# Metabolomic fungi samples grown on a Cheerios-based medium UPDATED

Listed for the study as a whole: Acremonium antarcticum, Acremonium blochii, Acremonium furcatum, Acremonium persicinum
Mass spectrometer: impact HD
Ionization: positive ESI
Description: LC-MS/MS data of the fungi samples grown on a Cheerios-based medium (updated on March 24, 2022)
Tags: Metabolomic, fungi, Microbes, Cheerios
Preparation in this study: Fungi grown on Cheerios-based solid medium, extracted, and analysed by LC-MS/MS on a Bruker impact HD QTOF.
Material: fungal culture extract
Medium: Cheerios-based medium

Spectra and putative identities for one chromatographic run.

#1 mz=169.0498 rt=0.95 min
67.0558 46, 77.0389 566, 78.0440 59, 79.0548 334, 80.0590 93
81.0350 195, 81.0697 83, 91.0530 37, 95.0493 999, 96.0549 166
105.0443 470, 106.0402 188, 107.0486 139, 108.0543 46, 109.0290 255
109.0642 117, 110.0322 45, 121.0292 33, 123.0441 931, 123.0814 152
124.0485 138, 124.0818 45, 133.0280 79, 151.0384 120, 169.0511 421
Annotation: Ion formula C8H9O4+; adduct and structure open.
Peaks:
  77.0389: C6H5+ (loss of C2H4O4)
  79.0548: C6H7+ (loss of C2H2O4)
  81.0697: C6H9+ (loss of C2O4)
  95.0493: C6H7O+ (loss of C2H2O3)
  106.0402: C7H6O+•
  109.0290: C6H5O2+ (loss of C2H4O2)
  133.0280: C8H5O2+ (loss of 2 H2O)
  151.0384: C8H7O3+ (loss of H2O)
  169.0511: precursor

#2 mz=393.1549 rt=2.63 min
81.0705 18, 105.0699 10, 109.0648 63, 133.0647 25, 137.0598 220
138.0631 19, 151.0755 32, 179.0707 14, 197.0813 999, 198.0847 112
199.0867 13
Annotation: Ion formula C20H25O8+; adduct and structure open.
Peaks:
  109.0648: C7H9O+

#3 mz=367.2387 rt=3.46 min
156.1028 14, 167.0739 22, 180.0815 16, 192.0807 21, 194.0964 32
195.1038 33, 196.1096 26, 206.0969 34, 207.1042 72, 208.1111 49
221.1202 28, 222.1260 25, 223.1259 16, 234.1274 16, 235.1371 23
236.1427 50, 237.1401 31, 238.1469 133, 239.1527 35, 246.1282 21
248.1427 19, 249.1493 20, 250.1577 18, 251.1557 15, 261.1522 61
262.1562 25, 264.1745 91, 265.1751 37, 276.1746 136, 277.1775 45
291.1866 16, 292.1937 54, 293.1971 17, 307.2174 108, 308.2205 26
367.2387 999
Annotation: [M+H]+ of Fumigaclavine C (C23H30N2O2); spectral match. c12cccc3c1c(c(C(C)(C)C=C)[nH]2)CC1C3C(OC(C)=O)C(C)CN1C. (Alkaloids and derivatives > Ergoline and derivatives).
Peaks:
  180.0815: C13H10N+
  192.0807: C14H10N+
  194.0964: C14H12N+
  206.0969: C15H12N+
  207.1042: C15H13N+•
  208.1111: C15H14N+
  221.1202: C16H15N+•
  222.1260: C16H16N+
  234.1274: C17H16N+
  236.1427: C17H18N+
  238.1469: C16H18N2+•
  248.1427: C18H18N+
  249.1493: C18H19N+•
  250.1577: C18H20N+
  261.1522: C19H19N+•
  264.1745: C19H22N+
  276.1746: C20H22N+ (loss of C3H9NO2)
  291.1866: C20H23N2+ (loss of C3H8O2)
  292.1937: C20H24N2+•
  307.2174: C21H27N2+ (piece *C1C(C)CN(C)C2Cc3c(C(C)(C)C=C)[nH]c4cccc(c34)C12)
  367.2387: precursor

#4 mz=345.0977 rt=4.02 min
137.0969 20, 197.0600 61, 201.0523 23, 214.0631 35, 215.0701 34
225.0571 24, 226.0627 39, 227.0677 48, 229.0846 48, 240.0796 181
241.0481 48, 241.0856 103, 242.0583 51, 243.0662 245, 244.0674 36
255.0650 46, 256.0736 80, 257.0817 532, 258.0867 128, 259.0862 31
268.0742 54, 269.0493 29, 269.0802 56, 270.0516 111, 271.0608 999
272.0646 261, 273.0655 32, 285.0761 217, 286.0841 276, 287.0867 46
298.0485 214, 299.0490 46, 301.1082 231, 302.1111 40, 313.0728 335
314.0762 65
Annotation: Neutral formula C18H16O7 ([M+H]+); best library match Trypacidin, SMILES COC(=O)C1=CC(=O)C=C(OC)C12Oc1cc(C)cc(OC)c1C2=O. Class: Benzofurans.
Peaks:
  229.0846: C14H13O3+
  241.0481: C14H9O4+
  241.0856: C15H13O3+
  243.0662: C14H11O4+
  255.0650: C15H11O4+ (loss of C3H6O3)
  257.0817: C15H13O4+ (loss of C3H4O3)
  269.0802: C16H13O4+ (loss of C2H4O3)
  270.0516: C15H10O5+•
  271.0608: C15H11O5+ (loss of C3H6O2)
  285.0761: C16H13O5+ (piece *C1=CC(=O)C=C(OC)C12Oc1cc(C)cc(OC)c1C2=O)
  286.0841: C16H14O5+•
  298.0485: C16H10O6+•
  301.1082: C17H17O5+ (loss of CO2)

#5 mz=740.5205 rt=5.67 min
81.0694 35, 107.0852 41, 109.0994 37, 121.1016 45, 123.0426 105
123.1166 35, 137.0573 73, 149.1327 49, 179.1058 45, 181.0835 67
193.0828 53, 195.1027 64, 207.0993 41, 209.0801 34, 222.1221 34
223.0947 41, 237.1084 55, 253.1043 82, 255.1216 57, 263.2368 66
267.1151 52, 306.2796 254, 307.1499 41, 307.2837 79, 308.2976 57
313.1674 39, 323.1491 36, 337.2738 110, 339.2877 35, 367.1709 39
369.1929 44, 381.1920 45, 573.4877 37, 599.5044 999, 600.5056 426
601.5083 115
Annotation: Lipid: PE 36:4 (C41H74NO8P, [M+H]+).
Peaks:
  107.0852: C8H11+
  121.1016: C9H13+
  149.1327: C11H17+
  179.1058: C11H15O2+
  223.0947: C12H15O4+
  263.2368: C18H31O+
  306.2796: C20H36NO+
  337.2738: C21H37O3+
  599.5044: C39H67O4+

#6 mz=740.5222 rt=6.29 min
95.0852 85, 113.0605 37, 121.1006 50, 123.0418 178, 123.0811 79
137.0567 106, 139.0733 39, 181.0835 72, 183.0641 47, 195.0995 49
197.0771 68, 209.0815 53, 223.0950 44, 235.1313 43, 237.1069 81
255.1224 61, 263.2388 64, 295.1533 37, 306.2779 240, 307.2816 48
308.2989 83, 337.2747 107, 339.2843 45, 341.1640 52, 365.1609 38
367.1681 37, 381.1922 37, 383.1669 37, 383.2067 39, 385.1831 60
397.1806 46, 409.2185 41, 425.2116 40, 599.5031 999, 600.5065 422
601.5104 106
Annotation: Lipid: PE 36:4 (C41H74NO8P, [M+H]+). Sum composition; the individual chains are not resolved.
Peaks:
  95.0852: C7H11+
  121.1006: C9H13+
  223.0950: C12H15O4+
  235.1313: C14H19O3+
  306.2779: C20H36NO+
  337.2747: C21H37O3+
  599.5031: C39H67O4+

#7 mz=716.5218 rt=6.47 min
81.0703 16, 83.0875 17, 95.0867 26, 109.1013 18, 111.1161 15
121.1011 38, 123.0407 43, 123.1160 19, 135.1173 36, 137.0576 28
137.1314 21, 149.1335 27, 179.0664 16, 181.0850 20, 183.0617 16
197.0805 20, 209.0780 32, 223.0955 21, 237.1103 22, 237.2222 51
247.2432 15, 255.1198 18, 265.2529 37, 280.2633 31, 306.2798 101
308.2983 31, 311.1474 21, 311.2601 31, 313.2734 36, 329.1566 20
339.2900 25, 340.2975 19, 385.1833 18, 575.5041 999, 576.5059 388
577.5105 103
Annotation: Lipid: PE 34:2 (C39H74NO8P, [M+H]+).
Peaks:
  237.2222: C16H29O+
  306.2798: C20H36NO+
  575.5041: C37H67O4+

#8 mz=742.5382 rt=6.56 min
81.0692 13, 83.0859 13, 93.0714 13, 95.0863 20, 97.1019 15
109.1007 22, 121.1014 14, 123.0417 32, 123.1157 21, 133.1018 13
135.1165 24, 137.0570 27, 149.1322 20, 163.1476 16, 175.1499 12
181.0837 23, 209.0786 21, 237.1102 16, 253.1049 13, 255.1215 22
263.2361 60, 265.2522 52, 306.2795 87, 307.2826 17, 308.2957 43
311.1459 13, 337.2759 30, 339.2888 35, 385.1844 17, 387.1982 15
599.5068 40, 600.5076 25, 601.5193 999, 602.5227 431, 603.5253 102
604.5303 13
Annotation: [M+H]+ of PE 36:3, C41H76NO8P (rule-based lipid annotation).
Peaks:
  263.2361: C18H31O+
  265.2522: C18H33O+
  306.2795: C20H36NO+
  308.2957: C20H38NO+
  601.5193: C39H69O4+

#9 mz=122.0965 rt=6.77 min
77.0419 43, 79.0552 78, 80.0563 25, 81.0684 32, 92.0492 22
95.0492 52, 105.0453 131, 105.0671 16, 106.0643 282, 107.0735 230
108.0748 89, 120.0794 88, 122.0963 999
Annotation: C8H12N+; most likely C8H11N as [M+H]+. No structure assigned. Class: Pyridines and derivatives.
Ranked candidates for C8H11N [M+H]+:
  0.38 2,4,6-Trimethylpyridine, Cc1cc(C)nc(C)c1
  0.04 2,3,6-trimethylpyridine, Cc1ccc(C)c(C)n1
  0.58 something else
Peaks:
  79.0552: C6H7+ (loss of C2H5N)
  92.0492: C6H6N+ (loss of C2H6)
  106.0643: C7H8N+ (loss of CH4)
  107.0735: C7H9N+•
  122.0963: precursor

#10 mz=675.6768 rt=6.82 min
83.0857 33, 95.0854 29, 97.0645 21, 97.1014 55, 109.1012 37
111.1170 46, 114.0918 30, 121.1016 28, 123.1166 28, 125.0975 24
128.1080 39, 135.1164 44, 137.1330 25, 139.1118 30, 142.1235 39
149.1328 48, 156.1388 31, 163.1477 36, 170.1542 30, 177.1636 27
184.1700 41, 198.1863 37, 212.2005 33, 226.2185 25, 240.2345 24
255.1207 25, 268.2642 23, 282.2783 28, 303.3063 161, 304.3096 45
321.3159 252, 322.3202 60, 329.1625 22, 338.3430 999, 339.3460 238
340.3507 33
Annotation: Ion formula C44H87N2O2+; adduct and structure open. Class: Fatty Acyls.
Peaks:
  97.1014: C7H13+
  111.1170: C8H15+
  135.1164: C10H15+
  149.1328: C11H17+
  184.1700: C11H22NO+
  303.3063: C22H39+
  321.3159: C22H41O+
  338.3430: C22H44NO+

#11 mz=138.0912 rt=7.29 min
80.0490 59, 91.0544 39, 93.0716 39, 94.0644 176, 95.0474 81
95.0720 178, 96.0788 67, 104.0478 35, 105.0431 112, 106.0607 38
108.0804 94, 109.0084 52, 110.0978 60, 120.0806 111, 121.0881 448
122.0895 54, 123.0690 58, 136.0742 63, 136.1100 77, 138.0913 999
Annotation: C8H12NO+; most likely C8H11NO as [M+H]+. No structure assigned.
Peaks:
  80.0490: C5H6N+ (loss of C3H6O)
  91.0544: C7H7+ (loss of CH5NO)
  94.0644: C6H8N+ (loss of C2H4O)
  108.0804: C7H10N+ (loss of CH2O)
  120.0806: C8H10N+ (loss of H2O)
  121.0881: C8H11N+•
  138.0913: precursor

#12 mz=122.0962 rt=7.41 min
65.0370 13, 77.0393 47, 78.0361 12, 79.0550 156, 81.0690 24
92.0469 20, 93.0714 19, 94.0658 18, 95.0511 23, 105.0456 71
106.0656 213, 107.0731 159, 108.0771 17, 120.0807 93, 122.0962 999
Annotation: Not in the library, but it fragments like 3,5-Dimethylpyridine (Cc1cncc(C)c1) offset by +14.0157 = +CH2. Formula C8H11N, [M+H]+. Reads as one more CH2 (methylated form or homolog). The scaffold is a hypothesis.
Peaks:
  77.0393: C6H5+ (loss of C2H7N)
  79.0550: C6H7+ (loss of C2H5N)
  81.0690: C6H9+ (loss of C2H3N)
  94.0658: C6H8N+ (loss of C2H4)
  106.0656: C7H8N+ (loss of CH4)
  107.0731: C7H9N+•
  122.0962: precursor

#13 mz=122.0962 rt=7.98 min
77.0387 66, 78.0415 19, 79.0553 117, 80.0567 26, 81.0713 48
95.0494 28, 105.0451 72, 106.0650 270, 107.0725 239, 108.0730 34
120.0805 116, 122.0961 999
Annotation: C8H12N+; most likely C8H11N as [M+H]+. No structure assigned. Class: Pyridines and derivatives.
Ranked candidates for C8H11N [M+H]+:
  0.38 2,4,6-Trimethylpyridine, Cc1cc(C)nc(C)c1
  0.04 2,3,6-trimethylpyridine, Cc1ccc(C)c(C)n1
  0.58 something else
Peaks:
  77.0387: C6H5+ (loss of C2H7N)
  106.0650: C7H8N+ (loss of CH4)
  107.0725: C7H9N+•
  122.0961: precursor

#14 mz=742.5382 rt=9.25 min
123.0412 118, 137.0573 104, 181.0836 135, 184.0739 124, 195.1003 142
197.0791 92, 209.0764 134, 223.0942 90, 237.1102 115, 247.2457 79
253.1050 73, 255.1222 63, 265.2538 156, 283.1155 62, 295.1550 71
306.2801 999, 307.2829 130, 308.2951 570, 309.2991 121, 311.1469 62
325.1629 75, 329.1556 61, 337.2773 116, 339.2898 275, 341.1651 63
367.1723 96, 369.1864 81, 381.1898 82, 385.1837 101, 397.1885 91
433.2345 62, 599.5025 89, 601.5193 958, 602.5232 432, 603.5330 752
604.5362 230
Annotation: Ion formula C41H77NO8P+; adduct and structure open. Class: Glycerophospholipids.
Peaks:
  253.1050: C13H17O5+
  265.2538: C18H33O+
  295.1550: C16H23O5+
  306.2801: C20H36NO+
  308.2951: C20H38NO+
  337.2773: C24H35N+•
  339.2898: C21H39O3+
  433.2345: C21H38O7P+
  599.5025: C39H67O4+
  601.5193: C39H69O4+
  603.5330: C39H71O4+
